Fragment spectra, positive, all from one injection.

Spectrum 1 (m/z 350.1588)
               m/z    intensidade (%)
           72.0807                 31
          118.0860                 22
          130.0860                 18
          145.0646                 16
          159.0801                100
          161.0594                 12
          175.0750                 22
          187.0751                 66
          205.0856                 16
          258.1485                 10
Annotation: C18H24NO6+; most likely C18H23NO6 as [M+H]+. No structure assigned. Class: Carboxylic acids and derivatives. Estimated probability 0.84. Retention time: 248 s.
Assigned peaks: 72.0807: C4H10N+; 118.0860: C5H12NO2+; 130.0860: C6H12NO2+; 145.0646: C10H9O+; 159.0801: C11H11O+; 161.0594: C10H9O2+; 175.0750: C11H11O2+; 187.0751: C12H11O2+; 205.0856: C12H13O3+; 258.1485: C16H20NO2+

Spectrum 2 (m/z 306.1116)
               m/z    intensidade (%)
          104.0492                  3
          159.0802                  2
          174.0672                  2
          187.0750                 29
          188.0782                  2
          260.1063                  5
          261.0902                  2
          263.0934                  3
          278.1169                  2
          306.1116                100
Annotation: Ion formula probably C19H16NO3+. Estimated probability 0.79. Retention time: 249 s.
Assigned peaks: 104.0492: C7H6N+; 159.0802: C11H11O+; 187.0750: C12H11O2+; 260.1063: C18H14NO+; 261.0902: C18H13O2+; 263.0934: C17H13NO2+•; 278.1169: C18H16NO2+; 306.1116: C19H16NO3+ (precursor)

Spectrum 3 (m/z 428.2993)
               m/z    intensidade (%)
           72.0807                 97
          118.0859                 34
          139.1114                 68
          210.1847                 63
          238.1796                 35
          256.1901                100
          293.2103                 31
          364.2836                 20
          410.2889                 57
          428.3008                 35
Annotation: C23H42NO6+; most likely C23H41NO6 as [M+H]+. No structure assigned. Class: Carboxylic acids and derivatives. Estimated probability 0.91. Retention time: 264 s.
Assigned peaks: 72.0807: C4H10N+; 118.0859: C5H12NO2+; 139.1114: C9H15O+; 210.1847: C13H24NO+; 238.1796: C14H24NO2+; 256.1901: C14H26NO3+; 293.2103: C18H29O3+; 364.2836: C22H38NO3+; 410.2889: C23H40NO5+; 428.3008: C23H42NO6+ (precursor)

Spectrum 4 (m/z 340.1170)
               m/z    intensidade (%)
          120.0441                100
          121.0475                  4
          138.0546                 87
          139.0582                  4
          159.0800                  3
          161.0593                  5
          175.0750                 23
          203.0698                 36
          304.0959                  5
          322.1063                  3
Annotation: C19H18NO5+; most likely C19H17NO5 as [M+H]+. No structure assigned. Estimated probability 0.94. Retention time: 264 s.
Assigned peaks: 120.0441: C7H6NO+; 138.0546: C7H8NO2+; 161.0593: C10H9O2+; 175.0750: C11H11O2+; 203.0698: C12H11O3+; 304.0959: C19H14NO3+

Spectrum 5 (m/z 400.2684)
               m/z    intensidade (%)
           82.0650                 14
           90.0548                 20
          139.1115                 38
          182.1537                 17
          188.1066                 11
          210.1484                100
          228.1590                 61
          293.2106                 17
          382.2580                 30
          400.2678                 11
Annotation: C21H38NO6+; most likely C21H37NO6 as [M+H]+. No structure assigned. Estimated probability 0.82. Retention time: 256 s.
Assigned peaks: 82.0650: C5H8N+; 90.0548: C3H8NO2+; 139.1115: C9H15O+; 182.1537: C11H20NO+; 188.1066: C12H14NO+; 210.1484: C12H20NO2+; 228.1590: C12H22NO3+; 293.2106: C18H29O3+; 382.2580: C21H36NO5+; 400.2678: C21H38NO6+ (precursor)

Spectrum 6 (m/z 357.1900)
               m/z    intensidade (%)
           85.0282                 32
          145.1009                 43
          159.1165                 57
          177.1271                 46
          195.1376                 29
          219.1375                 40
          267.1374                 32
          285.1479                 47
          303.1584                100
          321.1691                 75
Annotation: C18H29O7+; most likely C18H28O7 as [M+H]+. No structure assigned. Estimated probability 0.80. Retention time: 231 s.
Assigned peaks: 85.0282: C4H5O2+; 145.1009: C11H13+; 159.1165: C12H15+; 177.1271: C12H17O+; 195.1376: C12H19O2+; 219.1375: C14H19O2+; 267.1374: C18H19O2+; 285.1479: C18H21O3+; 303.1584: C18H23O4+; 321.1691: C18H25O5+

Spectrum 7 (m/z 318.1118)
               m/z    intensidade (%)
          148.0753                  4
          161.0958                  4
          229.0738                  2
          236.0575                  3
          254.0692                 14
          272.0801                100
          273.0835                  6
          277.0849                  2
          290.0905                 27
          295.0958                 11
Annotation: Unknown. Retention time: 236 s.

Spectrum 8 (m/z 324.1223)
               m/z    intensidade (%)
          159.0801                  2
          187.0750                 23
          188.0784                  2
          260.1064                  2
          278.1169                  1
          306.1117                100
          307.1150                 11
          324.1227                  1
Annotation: Ion formula C19H18NO4+; adduct and structure open. Estimated probability 1.00. Retention time: 249 s.
Assigned peaks: 187.0750: C12H11O2+; 306.1117: C19H16NO3+; 324.1227: C19H18NO4+ (precursor)

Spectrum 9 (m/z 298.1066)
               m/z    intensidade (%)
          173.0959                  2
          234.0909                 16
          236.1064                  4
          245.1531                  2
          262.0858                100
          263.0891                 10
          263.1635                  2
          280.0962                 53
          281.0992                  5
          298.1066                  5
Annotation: C17H16NO4+; most likely C17H15NO4 as [M+H]+. No structure assigned. Estimated probability 0.90. Retention time: 262 s.
Assigned peaks: 234.0909: C16H12NO+; 262.0858: C17H12NO2+; 280.0962: C17H14NO3+; 298.1066: C17H16NO4+ (precursor)

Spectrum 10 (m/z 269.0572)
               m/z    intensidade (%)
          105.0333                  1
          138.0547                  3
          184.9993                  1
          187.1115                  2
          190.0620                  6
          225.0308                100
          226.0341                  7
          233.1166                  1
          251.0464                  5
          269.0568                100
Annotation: C13H14ClO4+; most likely C13H13ClO4 as [M+H]+. No structure assigned. Class: Benzopyrans. Estimated probability 0.99. Retention time: 228 s.
Chance of each structure for C13H13ClO4 [M+H]+: Cc1cc(O)c2c(=O)cc(CC(C)O)oc2c1Cl: 21%; Cc1cc(O)c(Cl)c2oc(CC(C)O)cc(=O)c12 (in silico): 3%; something else: 76%
Assigned peaks: 225.0308: C11H10ClO3+; 251.0464: C13H12ClO3+; 269.0568: C13H14ClO4+ (precursor)

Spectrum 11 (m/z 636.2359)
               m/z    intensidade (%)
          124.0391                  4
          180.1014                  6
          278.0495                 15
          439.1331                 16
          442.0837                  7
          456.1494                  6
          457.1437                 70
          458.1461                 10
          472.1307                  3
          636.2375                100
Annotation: Unassigned. Retention time: 236 s.

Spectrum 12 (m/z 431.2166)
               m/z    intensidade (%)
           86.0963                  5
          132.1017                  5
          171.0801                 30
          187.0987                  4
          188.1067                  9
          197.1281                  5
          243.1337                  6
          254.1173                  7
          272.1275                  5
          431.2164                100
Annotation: Ion formula probably C23H31N2O6+. Estimated probability 0.69. Retention time: 242 s.
Assigned peaks: 86.0963: C5H12N+; 132.1017: C6H14NO2+; 171.0801: C12H11O+; 187.0987: C12H13NO+•; 188.1067: C12H14NO+; 197.1281: C10H17N2O2+; 243.1337: C11H19N2O4+; 254.1173: C16H16NO2+; 272.1275: C16H18NO3+; 431.2164: C23H31N2O6+ (precursor)

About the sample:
Species: Alternaria
Mass spectrometer: Q Exactive
Run details: extract: ethyl acetate; material: fungal culture extract; method: C18 reverse phase, positive ESI, Q Exactive; time: 3 weeks
Study: Chemical and Genetic Fungal Diversity
Accession: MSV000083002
